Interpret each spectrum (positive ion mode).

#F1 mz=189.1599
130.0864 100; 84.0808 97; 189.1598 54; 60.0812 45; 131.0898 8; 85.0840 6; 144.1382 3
C9H20N2O2, seen as [M+H]+. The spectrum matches Nepsilon,nepsilon,nepsilon-trimethyllysine, C[N+](C)(C)CCCCC(N)C(=O)[O-] (MSI level 2). Elutes at 0.3 min.
Assigned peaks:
60.0812 C3H10N+ protonated trimethylamine
84.0808 C5H10N+ (C4H11NO2 lost)
130.0864 C6H12NO2+ (C3H9N lost)
144.1382 C8H18NO+ (CH3NO lost)
189.1598 C9H21N2O2+ precursor

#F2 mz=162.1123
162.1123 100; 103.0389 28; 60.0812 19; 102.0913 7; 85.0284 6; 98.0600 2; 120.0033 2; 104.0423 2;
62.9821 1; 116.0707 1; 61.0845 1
The ion is C7H16NO3+. Elutes at 0.3 min.
Assigned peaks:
60.0812 C3H10N+ (C4H6O3 lost)
85.0284 C4H5O2+ (C3H11NO lost)
98.0600 C5H8NO+ (C2H8O2 lost)
102.0913 C5H12NO+ (C2H4O2 lost)
103.0389 C4H7O3+ (C3H9N lost)
116.0707 C5H10NO2+ (C2H6O lost)
162.1123 C7H16NO3+ precursor

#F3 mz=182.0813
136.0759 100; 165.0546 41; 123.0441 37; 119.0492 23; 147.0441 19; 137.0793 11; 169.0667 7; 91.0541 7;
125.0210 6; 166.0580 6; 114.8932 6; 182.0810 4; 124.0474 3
Level 2: Tyrosine | C9H11NO3 | [M+H]+ | NC(Cc1ccc(O)cc1)C(=O)O. Elutes at 0.4 min.
Assigned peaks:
91.0541 C7H7+ (C2H5NO3 lost)
119.0492 C8H7O+ (CH5NO2 lost)
123.0441 C7H7O2+ (C2H5NO lost)
136.0759 C8H10NO+ (CH2O2 lost)
147.0441 C9H7O2+ (H2O + NH3 lost)
165.0546 C9H9O3+ (NH3 lost)
182.0810 C9H12NO3+ precursor

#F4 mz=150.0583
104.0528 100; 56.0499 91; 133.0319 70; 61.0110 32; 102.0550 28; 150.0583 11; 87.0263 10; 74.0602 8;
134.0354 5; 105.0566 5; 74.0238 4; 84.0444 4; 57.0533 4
Putatively Methionine (C5H11NO2S, [M+H]+): CSCCC(N)C(=O)O. Elutes at 0.4 min.
Assigned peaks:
56.0499 C3H6N+ (C2H6O2S lost)
61.0110 C2H5S+ (C3H7NO2 lost)
74.0238 C2H4NO2+ (C3H8S lost)
74.0602 C3H8NO+ (C2H4OS lost)
84.0444 C4H6NO+ (CH6OS lost)
87.0263 C4H7S+ (CH5NO2 lost)
102.0550 C4H8NO2+ (CH4S lost)
104.0528 C4H10NS+ (CH2O2 lost)
133.0319 C5H9O2S+ (NH3 lost)
150.0583 C5H12NO2S+ precursor

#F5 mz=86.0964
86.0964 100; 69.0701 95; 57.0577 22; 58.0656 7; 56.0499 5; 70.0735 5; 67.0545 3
The ion is C5H12N+. Elutes at 0.4 min.
Assigned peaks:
56.0499 C3H6N+ (C2H6 lost)
58.0656 C3H8N+ (C2H4 lost)
69.0701 C5H9+ (NH3 lost)
86.0964 C5H12N+ precursor

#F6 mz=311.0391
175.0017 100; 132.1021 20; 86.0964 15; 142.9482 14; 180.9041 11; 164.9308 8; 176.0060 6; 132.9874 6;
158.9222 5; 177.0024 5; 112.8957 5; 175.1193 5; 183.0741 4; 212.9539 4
No annotation. Elutes at 0.4 min.

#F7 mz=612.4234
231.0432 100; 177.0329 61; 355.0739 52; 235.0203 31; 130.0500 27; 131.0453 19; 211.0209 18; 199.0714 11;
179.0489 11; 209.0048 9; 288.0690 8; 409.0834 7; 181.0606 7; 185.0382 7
Not annotated. Elutes at 0.6 min.

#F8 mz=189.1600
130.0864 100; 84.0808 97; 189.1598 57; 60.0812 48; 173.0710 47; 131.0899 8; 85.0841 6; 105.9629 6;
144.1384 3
Nepsilon,nepsilon,nepsilon-trimethyllysine, C9H20N2O2, [M+H]+, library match (level 2). SMILES O=C([O-])C(N)CCCC[N+](C)(C)C Stereochemistry is not determined. Elutes at 0.6 min.
Assigned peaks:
60.0812 C3H10N+ protonated trimethylamine
84.0808 C5H10N+ (C4H11NO2 lost)
130.0864 C6H12NO2+ (C3H9N lost)
144.1384 C8H18NO+ (CH3NO lost)
189.1598 C9H21N2O2+ precursor

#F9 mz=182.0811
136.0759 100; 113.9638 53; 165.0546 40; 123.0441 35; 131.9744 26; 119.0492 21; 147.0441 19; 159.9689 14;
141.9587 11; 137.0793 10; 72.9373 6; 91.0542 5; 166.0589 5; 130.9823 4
C9H11NO3, seen as [M+H]+; assigned to Tyrosine, NC(Cc1ccc(O)cc1)C(=O)O. Elutes at 0.7 min.
Assigned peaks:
91.0542 C7H7+ benzyl/tropylium
119.0492 C8H7O+ (CH5NO2 lost)
123.0441 C7H7O2+ (C2H5NO lost)
136.0759 C8H10NO+ tyrosine immonium
147.0441 C9H7O2+ (H2O + NH3 lost)
165.0546 C9H9O3+ (NH3 lost)
Possible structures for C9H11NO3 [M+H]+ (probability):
0.94 Tyrosine, NC(Cc1ccc(O)cc1)C(=O)O
0.06 none of these

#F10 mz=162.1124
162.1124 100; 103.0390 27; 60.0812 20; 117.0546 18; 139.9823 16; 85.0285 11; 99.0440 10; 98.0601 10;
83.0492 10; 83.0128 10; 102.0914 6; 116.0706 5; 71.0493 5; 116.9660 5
The ion is C7H16NO3+. Elutes at 0.7 min.
Assigned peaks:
60.0812 C3H10N+ (C4H6O3 lost)
71.0493 C4H7O+ (C3H9NO2 lost)
83.0128 C4H3O2+ (C3H13NO lost)
83.0492 C5H7O+ (C2H9NO2 lost)
85.0285 C4H5O2+ (C3H11NO lost)
98.0601 C5H8NO+ (C2H8O2 lost)
99.0440 C5H7O2+ (C2H9NO lost)
102.0914 C5H12NO+ (C2H4O2 lost)
103.0390 C4H7O3+ (C3H9N lost)
116.0706 C5H10NO2+ (C2H6O lost)
117.0546 C5H9O3+ (C2H7N lost)
162.1124 C7H16NO3+ precursor

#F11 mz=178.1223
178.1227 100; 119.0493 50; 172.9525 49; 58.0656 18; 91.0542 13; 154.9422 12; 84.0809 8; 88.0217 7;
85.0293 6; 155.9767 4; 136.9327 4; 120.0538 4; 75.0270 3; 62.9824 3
The ion is C11H16NO+. Elutes at 0.7 min.
Assigned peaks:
58.0656 C3H8N+ (C8H8O lost)
84.0809 C5H10N+ (C6H6O lost)
91.0542 C7H7+ (C4H9NO lost)
119.0493 C8H7O+ (C3H9N lost)
178.1227 C11H16NO+ precursor
Possible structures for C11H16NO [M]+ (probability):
0.28 (2-formylphenyl)methyl-trimethylazanium, C[N+](C)(C)Cc1ccccc1C=O
0.22 (3-formylphenyl)methyl-trimethylazanium, C[N+](C)(C)Cc1cccc(C=O)c1
0.10 trimethyl(phenacyl)azanium, C[N+](C)(C)CC(=O)c1ccccc1
0.40 none of these

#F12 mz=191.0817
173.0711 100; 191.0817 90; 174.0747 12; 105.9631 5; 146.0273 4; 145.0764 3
Ion C10H11N2O2+, likely [M+H]+ of C10H10N2O2; structure open. Elutes at 0.8 min.
Assigned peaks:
173.0711 C10H9N2O+ (H2O lost)
191.0817 C10H11N2O2+ precursor
Possible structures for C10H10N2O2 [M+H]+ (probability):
0.25 Procodazole, O=C(O)CCc1nc2ccccc2[nH]1
0.03 2-[(1S)-1-hydroxyethyl]-1H-quinazolin-4-one, CC(O)c1nc(O)c2ccccc2n1
0.72 none of these

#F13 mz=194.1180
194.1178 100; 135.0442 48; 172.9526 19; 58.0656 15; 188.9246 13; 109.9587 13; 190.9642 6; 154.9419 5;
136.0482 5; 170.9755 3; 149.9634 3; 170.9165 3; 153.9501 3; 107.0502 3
The ion is C11H16NO2+. Elutes at 0.9 min.
Assigned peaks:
58.0656 C3H8N+ (C8H8O2 lost)
107.0502 C7H7O+ (C4H9NO lost)
135.0442 C8H7O2+ (C3H9N lost)
194.1178 C11H16NO2+ precursor

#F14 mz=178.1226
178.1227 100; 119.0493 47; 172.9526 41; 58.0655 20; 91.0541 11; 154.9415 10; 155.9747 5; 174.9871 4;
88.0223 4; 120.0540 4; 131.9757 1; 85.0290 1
The ion is C11H16NO+. Elutes at 1.0 min.
Assigned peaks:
58.0655 C3H8N+ (C8H8O lost)
91.0541 C7H7+ (C4H9NO lost)
119.0493 C8H7O+ (C3H9N lost)
178.1227 C11H16NO+ precursor
Possible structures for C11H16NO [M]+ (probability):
0.28 (2-formylphenyl)methyl-trimethylazanium, C[N+](C)(C)Cc1ccccc1C=O
0.22 (3-formylphenyl)methyl-trimethylazanium, C[N+](C)(C)Cc1cccc(C=O)c1
0.10 trimethyl(phenacyl)azanium, C[N+](C)(C)CC(=O)c1ccccc1
0.40 none of these

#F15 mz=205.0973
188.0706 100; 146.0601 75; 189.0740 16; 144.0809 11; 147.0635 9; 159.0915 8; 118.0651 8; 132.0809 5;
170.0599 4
Putatively Tryptophan (C11H12N2O2, [M+H]+): NC(Cc1c[nH]c2ccccc12)C(=O)O The spectrum does not separate it from O=C(O)CNCc1c[nH]c2ccccc12. Elutes at 1.1 min.
Assigned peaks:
118.0651 C8H8N+ (C3H5NO2 lost)
132.0809 C9H10N+ (C2H3NO2 lost)
144.0809 C10H10N+ (CH3NO2 lost)
146.0601 C9H8NO+ (C2H5NO lost)
159.0915 C10H11N2+ (CH2O2 lost)
170.0599 C11H8NO+ (H2O + NH3 lost)
188.0706 C11H10NO2+ (NH3 lost)

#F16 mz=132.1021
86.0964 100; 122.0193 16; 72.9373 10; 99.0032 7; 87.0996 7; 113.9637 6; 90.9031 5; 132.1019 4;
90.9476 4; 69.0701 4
Ion C6H14NO2+, likely [M+H]+ of C6H13NO2; structure open. Elutes at 1.1 min.
Assigned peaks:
86.0964 C5H12N+ (CH2O2 lost)
132.1019 C6H14NO2+ precursor
Possible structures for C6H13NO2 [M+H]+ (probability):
0.28 Leucine, CC(C)CC(N)C(=O)O
0.12 Isoleucine, CCC(C)C(N)C(=O)O
0.05 Norleucine, CCCCC(N)C(=O)O
0.55 none of these

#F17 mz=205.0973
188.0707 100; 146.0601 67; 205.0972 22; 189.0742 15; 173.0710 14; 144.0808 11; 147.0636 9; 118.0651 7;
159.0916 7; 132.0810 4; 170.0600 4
[M+H]+, C11H12N2O2, c12ccccc1[nH]cc2CC(N)C(=O)O, Tryptophan [level 2] Ambiguous: O=C(O)CNCc1c[nH]c2ccccc12 fits too. Elutes at 1.2 min.
Assigned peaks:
118.0651 C8H8N+ (C3H5NO2 lost)
132.0810 C9H10N+ (C2H3NO2 lost)
144.0808 C10H10N+ (CH3NO2 lost)
146.0601 C9H8NO+ (C2H5NO lost)
159.0916 C10H11N2+ (CH2O2 lost)
170.0600 C11H8NO+ (H2O + NH3 lost)
188.0707 C11H10NO2+ (NH3 lost)
205.0972 C11H13N2O2+ precursor

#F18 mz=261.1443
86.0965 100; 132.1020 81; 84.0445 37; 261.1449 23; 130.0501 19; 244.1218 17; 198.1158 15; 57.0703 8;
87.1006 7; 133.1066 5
[M+H]+ of gamma-Glutamylleucine (C11H20N2O5); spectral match. OC(=O)C(CC(C)C)NC(=O)CCC(N)C(=O)O Regioisomers cannot be ruled out by MS2. Elutes at 1.3 min.
Assigned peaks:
84.0445 C4H6NO+ (C7H15NO4 lost)
86.0965 C5H12N+ (C6H9NO5 lost)
130.0501 C5H8NO3+ (C6H13NO2 lost)
132.1020 C6H14NO2+ (C5H7NO3 lost)
261.1449 C11H21N2O5+ precursor

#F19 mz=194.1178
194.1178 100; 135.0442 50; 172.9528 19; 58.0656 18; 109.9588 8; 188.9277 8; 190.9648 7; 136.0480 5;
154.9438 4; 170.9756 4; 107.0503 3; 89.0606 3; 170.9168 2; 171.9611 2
The ion is C11H16NO2+. Elutes at 1.3 min.
Assigned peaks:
58.0656 C3H8N+ (C8H8O2 lost)
107.0503 C7H7O+ (C4H9NO lost)
135.0442 C8H7O2+ (C3H9N lost)
194.1178 C11H16NO2+ precursor

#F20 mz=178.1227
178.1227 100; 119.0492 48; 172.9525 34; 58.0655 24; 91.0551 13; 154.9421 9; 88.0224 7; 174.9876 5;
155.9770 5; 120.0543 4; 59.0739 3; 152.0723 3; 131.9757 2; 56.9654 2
The ion is C11H16NO+. Elutes at 1.3 min.
Assigned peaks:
58.0655 C3H8N+ (C8H8O lost)
91.0551 C7H7+ (C4H9NO lost)
119.0492 C8H7O+ (C3H9N lost)
178.1227 C11H16NO+ precursor
Possible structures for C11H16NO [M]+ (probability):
0.28 (2-formylphenyl)methyl-trimethylazanium, C[N+](C)(C)Cc1ccccc1C=O
0.22 (3-formylphenyl)methyl-trimethylazanium, C[N+](C)(C)Cc1cccc(C=O)c1
0.10 trimethyl(phenacyl)azanium, C[N+](C)(C)CC(=O)c1ccccc1
0.40 none of these

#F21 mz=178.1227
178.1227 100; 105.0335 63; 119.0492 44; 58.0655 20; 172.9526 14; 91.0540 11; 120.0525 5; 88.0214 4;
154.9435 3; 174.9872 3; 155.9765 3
The ion is C11H16NO+. Elutes at 1.5 min.
Assigned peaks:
58.0655 C3H8N+ (C8H8O lost)
91.0540 C7H7+ (C4H9NO lost)
105.0335 C7H5O+ (C4H11N lost)
119.0492 C8H7O+ (C3H9N lost)
178.1227 C11H16NO+ precursor
Possible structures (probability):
0.30 trimethyl(phenacyl)azanium, C[N+](C)(C)CC(=O)c1ccccc1 as [M]+
0.12 Rebemide, CCN(CC)C(=O)c1ccccc1 as [M+H]+
0.58 none of these

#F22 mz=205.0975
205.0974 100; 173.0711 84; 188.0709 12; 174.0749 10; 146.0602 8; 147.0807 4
The ion is C11H13N2O2+. Elutes at 1.7 min.
Assigned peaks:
146.0602 C9H8NO+ (C2H5NO lost)
147.0807 C10H11O+ (CH2N2O lost)
173.0711 C10H9N2O+ (CH4O lost)
188.0709 C11H10NO2+ (NH3 lost)
205.0974 C11H13N2O2+ precursor

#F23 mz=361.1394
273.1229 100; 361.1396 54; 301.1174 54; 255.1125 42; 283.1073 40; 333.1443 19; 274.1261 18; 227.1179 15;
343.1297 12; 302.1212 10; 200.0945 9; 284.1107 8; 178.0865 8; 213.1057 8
Ion C18H21N2O6+, likely [M+H]+ of C18H20N2O6; structure open. Elutes at 1.9 min.
Assigned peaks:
178.0865 C10H12NO2+ (C8H9NO4 lost)
227.1179 C14H15N2O+ (C4H6O5 lost)
255.1125 C15H15N2O2+ (C3H6O4 lost)
273.1229 C15H17N2O3+ (C3H4O3 lost)
283.1073 C16H15N2O3+ (C2H6O3 lost)
301.1174 C16H17N2O4+ (C2H4O2 lost)
333.1443 C17H21N2O5+ (CO lost)
343.1297 C18H19N2O5+ (H2O lost)
361.1396 C18H21N2O6+ precursor
Possible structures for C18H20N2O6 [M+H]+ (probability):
0.09 CC1=C(CCC(=O)O)C(=Cc2[nH]c(C=O)c(C)c2CCC(=O)O)NC1=O (in silico)
0.03 Cc1c(-c2[nH]c(C=O)c(CCC(=O)O)c2C)[nH]c(C=O)c1CCC(=O)O (in silico)
0.03 Cc1c(C=O)[nH]c(-c2[nH]c(C=O)c(C)c2CCC(=O)O)c1CCC(=O)O (in silico)
0.85 none of these

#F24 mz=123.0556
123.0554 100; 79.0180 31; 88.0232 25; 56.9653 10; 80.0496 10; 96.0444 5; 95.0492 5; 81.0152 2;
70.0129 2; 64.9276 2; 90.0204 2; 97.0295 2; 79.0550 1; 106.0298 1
Ion C6H7N2O+, likely [M+H]+ of C6H6N2O; structure open. Elutes at 2.0 min.
Assigned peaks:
79.0180 C5H3O+ (CH4N2 lost)
80.0496 C5H6N+ (HNCO lost)
96.0444 C5H6NO+ (HCN lost)
123.0554 C6H7N2O+ precursor
Possible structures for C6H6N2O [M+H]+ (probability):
0.36 Nicotinamide, NC(=O)c1cccnc1
0.64 none of these

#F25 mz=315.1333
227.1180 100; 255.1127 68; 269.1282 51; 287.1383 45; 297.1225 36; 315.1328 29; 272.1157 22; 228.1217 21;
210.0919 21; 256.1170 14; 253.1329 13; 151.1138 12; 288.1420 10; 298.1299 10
Ion C17H19N2O4+, likely [M+H]+ of C17H18N2O4; structure open. Class: Tetrapyrroles and derivatives. Elutes at 2.3 min.
Assigned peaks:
210.0919 C14H12NO+ (C3H7NO3 lost)
227.1180 C14H15N2O+ (C3H4O3 lost)
253.1329 C16H17N2O+ (CH2O3 lost)
255.1127 C15H15N2O2+ (C2H4O2 lost)
269.1282 C16H17N2O2+ (CH2O2 lost)
272.1157 C15H16N2O3+•
287.1383 C16H19N2O3+ (CO lost)
297.1225 C17H17N2O3+ (H2O lost)
298.1299 C17H18N2O3+•
315.1328 C17H19N2O4+ precursor
Possible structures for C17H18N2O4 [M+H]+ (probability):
0.18 C=CC1=C(C)C(=O)NC1=Cc1[nH]c(C=O)c(CCC(=O)O)c1C
0.09 C=CC1=C(C)C(=Cc2[nH]c(C=O)c(CCC(=O)O)c2C)NC1=O
0.73 none of these

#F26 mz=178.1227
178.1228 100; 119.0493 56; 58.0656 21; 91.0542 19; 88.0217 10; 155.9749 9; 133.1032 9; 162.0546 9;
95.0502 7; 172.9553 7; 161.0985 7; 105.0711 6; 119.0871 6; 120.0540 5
Ion C11H16NO+, likely [M+H]+ of C11H15NO; structure open. Elutes at 2.5 min.
Assigned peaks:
58.0656 C3H8N+ (C8H8O lost)
91.0542 C7H7+ (C4H9NO lost)
95.0502 C6H7O+ (C5H9N lost)
119.0493 C8H7O+ (C3H9N lost)
178.1228 C11H16NO+ precursor

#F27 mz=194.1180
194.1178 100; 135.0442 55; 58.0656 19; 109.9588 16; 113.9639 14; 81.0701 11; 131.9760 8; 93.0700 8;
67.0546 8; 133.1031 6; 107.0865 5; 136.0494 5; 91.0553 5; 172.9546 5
The ion is C11H16NO2+. Elutes at 2.5 min.
Assigned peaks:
58.0656 C3H8N+ (C8H8O2 lost)
67.0546 C5H7+ (C6H9NO2 lost)
81.0701 C6H9+ (C5H7NO2 lost)
91.0553 C7H7+ (C4H9NO2 lost)
93.0700 C7H9+ (C4H7NO2 lost)
107.0865 C8H11+ (C3H5NO2 lost)
135.0442 C8H7O2+ (C3H9N lost)
194.1178 C11H16NO2+ precursor
Possible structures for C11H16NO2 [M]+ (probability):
0.22 (4-carboxyphenyl)methyl-trimethylazanium, C[N+](C)(C)Cc1ccc(C(=O)O)cc1
0.06 (3-carboxyphenyl)methyl-trimethylazanium, C[N+](C)(C)Cc1cccc(C(=O)O)c1
0.72 none of these

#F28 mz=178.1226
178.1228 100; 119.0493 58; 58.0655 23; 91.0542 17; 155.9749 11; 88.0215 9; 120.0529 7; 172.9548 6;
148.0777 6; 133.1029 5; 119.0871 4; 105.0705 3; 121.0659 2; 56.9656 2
The ion is C11H16NO+. Elutes at 2.7 min.
Assigned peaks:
58.0655 C3H8N+ (C8H8O lost)
91.0542 C7H7+ (C4H9NO lost)
105.0705 C8H9+ (C3H7NO lost)
119.0493 C8H7O+ (C3H9N lost)
178.1228 C11H16NO+ precursor
Possible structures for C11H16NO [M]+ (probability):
0.34 (3-formylphenyl)methyl-trimethylazanium, C[N+](C)(C)Cc1cccc(C=O)c1
0.27 (2-formylphenyl)methyl-trimethylazanium, C[N+](C)(C)Cc1ccccc1C=O
0.16 trimethyl(phenacyl)azanium, C[N+](C)(C)CC(=O)c1ccccc1
0.04 (4-formylphenyl)methyl-trimethylazanium, C[N+](C)(C)Cc1ccc(C=O)cc1
0.19 none of these

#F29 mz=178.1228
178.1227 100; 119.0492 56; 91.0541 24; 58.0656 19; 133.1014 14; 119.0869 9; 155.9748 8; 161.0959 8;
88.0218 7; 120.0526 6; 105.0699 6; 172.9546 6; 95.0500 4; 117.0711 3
The ion is C11H16NO+. Elutes at 2.9 min.
Assigned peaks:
58.0656 C3H8N+ (C8H8O lost)
91.0541 C7H7+ (C4H9NO lost)
95.0500 C6H7O+ (C5H9N lost)
105.0699 C8H9+ (C3H7NO lost)
119.0492 C8H7O+ (C3H9N lost)
133.1014 C10H13+ (CH3NO lost)
161.0959 C11H13O+ (NH3 lost)
178.1227 C11H16NO+ precursor
Possible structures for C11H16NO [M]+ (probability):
0.08 (3-formylphenyl)methyl-trimethylazanium, C[N+](C)(C)Cc1cccc(C=O)c1
0.05 (2-formylphenyl)methyl-trimethylazanium, C[N+](C)(C)Cc1ccccc1C=O
0.87 none of these

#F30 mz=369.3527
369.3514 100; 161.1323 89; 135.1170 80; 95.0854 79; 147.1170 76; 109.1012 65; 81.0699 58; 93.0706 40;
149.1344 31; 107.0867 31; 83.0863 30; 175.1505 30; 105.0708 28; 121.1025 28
The ion is C27H45+. Elutes at 2.9 min.
Assigned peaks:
81.0699 C6H9+
83.0863 C6H11+
93.0706 C7H9+
95.0854 C7H11+
105.0708 C8H9+
109.1012 C8H13+
135.1170 C10H15+
147.1170 C11H15+
161.1323 C12H17+
369.3514 C27H45+ precursor

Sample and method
Species: Mus musculus
Instrument: Q-Exactive
Preparation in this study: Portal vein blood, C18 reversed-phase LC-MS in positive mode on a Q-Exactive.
This injection: material: portal vein blood; method: C18 reversed-phase, positive mode, Q-Exactive; genotype: LDLR knockout; medium: high-fat diet; latitude and longitude as deposited: 32.84 N, 117.26 W; treatment: intermittent hypoxia (IHH); time: 6 weeks
Study: Mouse Blood Metabolites
Tags: Mouse, Blood
